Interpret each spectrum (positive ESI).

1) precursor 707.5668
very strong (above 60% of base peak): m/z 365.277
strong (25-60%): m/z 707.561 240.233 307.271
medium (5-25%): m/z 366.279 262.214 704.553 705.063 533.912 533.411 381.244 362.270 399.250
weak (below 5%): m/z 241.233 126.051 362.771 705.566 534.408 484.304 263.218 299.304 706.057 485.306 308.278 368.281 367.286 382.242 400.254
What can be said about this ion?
Composition C38H76N4NaO6+; not identified further. Likely class: Carboxylic acids and derivatives. Estimated probability 0.98. Observed at 390 s.
Annotated peaks: 126.051: C4H9NNaO2+ | 262.214: C17H28NO+ | 307.271: C17H36N2NaO+ | 365.277: C21H37N2O3+ | 381.244: C17H34N4NaO4+ | 707.561: C38H76N4NaO6+ (precursor)

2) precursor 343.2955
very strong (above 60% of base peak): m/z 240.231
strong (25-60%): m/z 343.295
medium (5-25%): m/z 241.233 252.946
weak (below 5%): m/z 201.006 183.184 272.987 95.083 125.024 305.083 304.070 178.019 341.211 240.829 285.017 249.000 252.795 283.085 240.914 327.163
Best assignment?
Composition C19H39N2O3+; not identified further. Likely class: Carboxylic acids and derivatives. Estimated probability 0.93. Observed at 420 s.
Annotated peaks: 240.231: C15H30NO+ | 343.295: C19H39N2O3+ (precursor)

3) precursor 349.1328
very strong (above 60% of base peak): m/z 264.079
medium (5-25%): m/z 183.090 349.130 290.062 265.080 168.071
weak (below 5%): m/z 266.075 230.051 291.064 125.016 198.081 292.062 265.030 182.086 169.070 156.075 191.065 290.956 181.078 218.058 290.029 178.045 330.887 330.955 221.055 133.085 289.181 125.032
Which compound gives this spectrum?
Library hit: Torasemide; C16H20N4O3S; [M+H]+; Cc1cccc(Nc2ccncc2S(=O)(=O)NC(=O)NC(C)C)c1. (Organoheterocyclic compounds / Pyridines and derivatives). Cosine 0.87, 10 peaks. Observed at 281 s.
Annotated peaks: 125.016: C5H5N2S+ | 264.079: C14H16O3S+• | 349.130: C16H21N4O3S+ (precursor)

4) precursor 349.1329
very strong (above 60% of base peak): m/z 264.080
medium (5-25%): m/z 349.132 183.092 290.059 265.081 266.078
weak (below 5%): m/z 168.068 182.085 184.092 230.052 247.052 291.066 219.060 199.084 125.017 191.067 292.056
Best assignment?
Neutral formula C16H20N4O3S ([M+H]+); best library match Torasemide, SMILES Cc1cccc(Nc2ccncc2S(=O)(=O)NC(=O)NC(C)C)c1. Compound class: Pyridines and derivatives. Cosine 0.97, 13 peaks. Observed at 279 s.
Annotated peaks: 168.068: C5H14NO3S+ | 199.084: C4H15N4O3S+ | 247.052: C12H11N2O2S+ | 264.080: C14H16O3S+• | 349.132: C16H21N4O3S+ (precursor)

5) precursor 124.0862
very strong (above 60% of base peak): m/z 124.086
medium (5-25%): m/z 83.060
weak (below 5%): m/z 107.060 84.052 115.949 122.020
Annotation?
Composition C6H10N3+; not identified further. Estimated probability 0.95. Observed at 688 s.
Annotated peaks: 83.060: C4H7N2+ | 107.060: C6H7N2+ | 124.086: C6H10N3+ (precursor)

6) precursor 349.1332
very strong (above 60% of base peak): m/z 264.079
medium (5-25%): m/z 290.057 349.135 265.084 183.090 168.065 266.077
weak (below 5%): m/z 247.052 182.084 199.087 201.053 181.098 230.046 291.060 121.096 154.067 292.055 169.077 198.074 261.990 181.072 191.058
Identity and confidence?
[M+H]+ of Torasemide (C16H20N4O3S); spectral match. Cc1cccc(Nc2ccncc2S(=O)(=O)NC(=O)NC(C)C)c1. (Organoheterocyclic compounds > Pyridines and derivatives). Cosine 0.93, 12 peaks. Observed at 278 s.
Annotated peaks: 168.065: C8H10NO3+ | 182.084: C6H16NO3S+ | 191.058: C5H11N4O2S+ | 201.053: C12H9O3+ | 247.052: C12H11N2O2S+ | 290.057: C13H12N3O3S+

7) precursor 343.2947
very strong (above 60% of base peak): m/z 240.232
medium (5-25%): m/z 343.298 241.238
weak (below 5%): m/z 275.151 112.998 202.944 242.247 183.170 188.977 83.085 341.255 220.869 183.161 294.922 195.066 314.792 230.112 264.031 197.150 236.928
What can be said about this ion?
Composition C19H39N2O3+; not identified further. Likely class: Carboxylic acids and derivatives. Estimated probability 1.00. Observed at 415 s.
Annotated peaks: 240.232: C15H30NO+

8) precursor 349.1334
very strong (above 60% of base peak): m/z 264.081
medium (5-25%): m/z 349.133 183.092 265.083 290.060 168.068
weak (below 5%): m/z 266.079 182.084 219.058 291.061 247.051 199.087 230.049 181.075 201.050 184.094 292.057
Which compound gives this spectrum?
[M+H]+, C16H20N4O3S, O=C(NC(C)C)NS(=O)(=O)c1cnccc1Nc1cccc(C)c1, Torasemide [level 2]. Class: Organoheterocyclic compounds > Pyridines and derivatives. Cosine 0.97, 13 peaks. Observed at 279 s.
Annotated peaks: 168.068: C5H14NO3S+ | 182.084: C6H16NO3S+ | 219.058: C11H11N2OS+ | 247.051: C12H11N2O2S+ | 264.081: C14H16O3S+• | 349.133: C16H21N4O3S+ (precursor)

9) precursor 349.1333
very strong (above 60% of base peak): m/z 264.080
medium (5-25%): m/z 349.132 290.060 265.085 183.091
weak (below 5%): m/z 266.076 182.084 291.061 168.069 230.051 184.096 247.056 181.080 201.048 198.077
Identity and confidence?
Neutral formula C16H20N4O3S ([M+H]+); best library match Torasemide, SMILES Cc1cccc(Nc2ccncc2S(=O)(=O)NC(=O)NC(C)C)c1. (Pyridines and derivatives). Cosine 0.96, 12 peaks. Observed at 280 s.
Annotated peaks: 182.084: C6H16NO3S+ | 264.080: C14H16O3S+• | 349.132: C16H21N4O3S+ (precursor)

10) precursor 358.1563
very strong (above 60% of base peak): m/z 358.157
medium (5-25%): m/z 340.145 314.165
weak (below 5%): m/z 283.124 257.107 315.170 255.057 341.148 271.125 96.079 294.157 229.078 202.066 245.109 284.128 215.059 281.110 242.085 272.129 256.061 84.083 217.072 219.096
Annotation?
Level 2: Danofloxacin | C19H20FN3O3 | [M+H]+ | CN1CC2CC1CN2c1cc2c(cc1F)c(=O)c(C(=O)O)cn2C1CC1. (Organoheterocyclic compounds > Quinolines and derivatives). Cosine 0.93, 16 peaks. Observed at 217 s.
Annotated peaks: 96.079: C6H10N+ | 202.066: C12H9FNO+ | 215.059: C12H8FN2O+ | 257.107: C15H14FN2O+ | 294.157: C18H20N3O+ | 314.165: C18H21FN3O+ | 358.157: C19H21FN3O3+ (precursor)

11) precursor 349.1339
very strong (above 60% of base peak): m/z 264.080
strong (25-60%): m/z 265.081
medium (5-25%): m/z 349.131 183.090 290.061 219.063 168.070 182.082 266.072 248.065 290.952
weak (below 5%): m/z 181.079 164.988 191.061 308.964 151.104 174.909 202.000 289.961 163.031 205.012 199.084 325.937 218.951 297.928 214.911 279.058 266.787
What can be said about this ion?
Torasemide, Cc1cccc(Nc2ccncc2S(=O)(=O)NC(=O)NC(C)C)c1; C16H20N4O3S, [M+H]+. No standard was run. Likely class: Pyridines and derivatives. Estimated probability 0.95. Observed at 283 s.
Chance of each structure for C16H20N4O3S [M+H]+: Torasemide, Cc1cccc(Nc2ccncc2S(=O)(=O)NC(=O)NC(C)C)c1, p=0.95 | something else, p=0.05
Annotated peaks: 264.080: C14H16O3S+• | 266.072: C15H12N3S+ | 349.131: C16H21N4O3S+ (precursor)

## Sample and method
MS platform: maXis
Method: maXis
Run type: standard
Project: Standards and Controls Relating to Belizean Sediment Metabolome Analysis
